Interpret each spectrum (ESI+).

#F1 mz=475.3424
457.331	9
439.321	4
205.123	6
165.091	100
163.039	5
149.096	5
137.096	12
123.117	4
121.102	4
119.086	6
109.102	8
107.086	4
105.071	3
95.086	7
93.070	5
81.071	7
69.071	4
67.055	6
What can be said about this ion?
The ion is C29H47O5+. Likely class: Prenol lipids. Energy setting: 27.5.
Fragment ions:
  67.055 = C5H7+
  81.071 = C6H9+
  93.070 = C7H9+
  95.086 = C7H11+
  107.086 = C8H11+
  109.102 = C8H13+
  119.086 = C9H11+
  137.096 = C9H13O+
  149.096 = C10H13O+
  163.039 = C9H7O3+
  165.091 = C10H13O2+
  205.123 = C13H17O2+
  457.331 = C29H45O4+ loss of H2O

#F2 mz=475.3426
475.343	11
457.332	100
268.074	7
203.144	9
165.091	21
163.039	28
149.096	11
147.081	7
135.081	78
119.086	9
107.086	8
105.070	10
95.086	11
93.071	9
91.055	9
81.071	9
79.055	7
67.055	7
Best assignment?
Best ion formula, uncertain: C29H47O5+. Energy setting: 27.5.
Fragment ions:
  67.055 = C5H7+
  79.055 = C6H7+
  81.071 = C6H9+
  91.055 = C7H7+
  93.071 = C7H9+
  95.086 = C7H11+
  105.070 = C8H9+
  107.086 = C8H11+
  119.086 = C9H11+
  135.081 = C9H11O+
  147.081 = C10H11O+
  149.096 = C10H13O+
  163.039 = C9H7O3+
  165.091 = C10H13O2+
  203.144 = C14H19O+
  457.332 = C29H45O4+ loss of H2O
  475.343 = C29H47O5+ precursor

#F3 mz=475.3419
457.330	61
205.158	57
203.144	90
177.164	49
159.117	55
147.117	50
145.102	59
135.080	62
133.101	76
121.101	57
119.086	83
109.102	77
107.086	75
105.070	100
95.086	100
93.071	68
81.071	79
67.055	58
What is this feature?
The ion is C29H47O5+. Likely class: Steroids and steroid derivatives. Energy setting: 27.5.
Fragment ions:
  67.055 = C5H7+
  81.071 = C6H9+
  93.071 = C7H9+
  95.086 = C7H11+
  105.070 = C8H9+
  107.086 = C8H11+
  109.102 = C8H13+
  119.086 = C9H11+
  121.101 = C9H13+
  133.101 = C10H13+
  135.080 = C9H11O+
  145.102 = C11H13+
  147.117 = C11H15+
  159.117 = C12H15+
  177.164 = C13H21+
  203.144 = C14H19O+

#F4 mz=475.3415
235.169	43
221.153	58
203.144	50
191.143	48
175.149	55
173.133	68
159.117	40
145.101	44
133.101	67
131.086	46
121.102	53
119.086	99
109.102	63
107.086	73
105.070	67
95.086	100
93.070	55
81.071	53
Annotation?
Best ion formula, uncertain: C29H47O5+. Energy setting: 27.5.
Fragment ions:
  81.071 = C6H9+
  93.070 = C7H9+
  95.086 = C7H11+
  105.070 = C8H9+
  107.086 = C8H11+
  109.102 = C8H13+
  119.086 = C9H11+
  121.102 = C9H13+
  131.086 = C10H11+
  133.101 = C10H13+
  145.101 = C11H13+
  159.117 = C12H15+
  173.133 = C13H17+
  175.149 = C13H19+
  191.143 = C13H19O+
  203.144 = C14H19O+
  221.153 = C14H21O2+
  235.169 = C15H23O2+

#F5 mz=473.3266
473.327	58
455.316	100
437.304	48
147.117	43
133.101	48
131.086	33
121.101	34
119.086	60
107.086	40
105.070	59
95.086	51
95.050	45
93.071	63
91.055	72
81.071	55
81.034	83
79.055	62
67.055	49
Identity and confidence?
The ion is C29H45O5+. Energy setting: 27.5.
Fragment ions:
  67.055 = C5H7+
  79.055 = C6H7+
  81.034 = C5H5O+
  81.071 = C6H9+
  91.055 = C7H7+
  93.071 = C7H9+
  95.050 = C6H7O+
  95.086 = C7H11+
  105.070 = C8H9+
  107.086 = C8H11+
  119.086 = C9H11+
  121.101 = C9H13+
  131.086 = C10H11+
  133.101 = C10H13+
  147.117 = C11H15+
  455.316 = C29H43O4+ loss of H2O
  473.327 = C29H45O5+ precursor

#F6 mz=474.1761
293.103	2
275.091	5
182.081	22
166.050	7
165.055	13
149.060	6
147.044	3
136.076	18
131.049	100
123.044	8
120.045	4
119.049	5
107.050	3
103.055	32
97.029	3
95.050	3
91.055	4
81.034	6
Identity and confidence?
The ion is C24H28NO9+. Energy setting: 27.5.
Fragment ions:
  81.034 = C5H5O+
  103.055 = C8H7+
  119.049 = C8H7O+
  123.044 = C7H7O2+
  131.049 = C9H7O+
  136.076 = C8H10NO+
  149.060 = C9H9O2+
  165.055 = C9H9O3+
  166.050 = C8H8NO3+
  182.081 = C9H12NO3+
  275.091 = C15H15O5+

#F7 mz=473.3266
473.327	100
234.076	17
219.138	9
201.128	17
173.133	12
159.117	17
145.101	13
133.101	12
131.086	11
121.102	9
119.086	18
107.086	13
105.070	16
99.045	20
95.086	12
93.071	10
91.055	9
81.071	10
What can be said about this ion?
Likely formula C29H44O5 ([M+H]+, ion C29H45O5+). Energy setting: 27.5.
Fragment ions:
  81.071 = C6H9+
  91.055 = C7H7+
  93.071 = C7H9+
  95.086 = C7H11+
  99.045 = C5H7O2+
  105.070 = C8H9+
  107.086 = C8H11+
  119.086 = C9H11+
  121.102 = C9H13+
  131.086 = C10H11+
  133.101 = C10H13+
  145.101 = C11H13+
  159.117 = C12H15+
  173.133 = C13H17+
  201.128 = C14H17O+
  219.138 = C14H19O2+
  473.327 = C29H45O5+ precursor

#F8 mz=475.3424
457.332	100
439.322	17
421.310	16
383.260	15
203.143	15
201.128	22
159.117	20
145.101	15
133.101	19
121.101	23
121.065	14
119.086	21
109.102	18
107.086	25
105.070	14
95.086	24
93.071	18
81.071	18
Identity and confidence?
The ion is C29H47O5+. Energy setting: 27.5.
Fragment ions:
  81.071 = C6H9+
  93.071 = C7H9+
  95.086 = C7H11+
  105.070 = C8H9+
  107.086 = C8H11+
  109.102 = C8H13+
  119.086 = C9H11+
  121.065 = C8H9O+
  121.101 = C9H13+
  133.101 = C10H13+
  145.101 = C11H13+
  159.117 = C12H15+
  201.128 = C14H17O+
  203.143 = C14H19O+
  421.310 = C29H41O2+ loss of 3 H2O
  439.322 = C29H43O3+ loss of 2 H2O
  457.332 = C29H45O4+ loss of H2O

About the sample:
Study organism: Perilla frutescens
Acquired on: Q Exactive
Project: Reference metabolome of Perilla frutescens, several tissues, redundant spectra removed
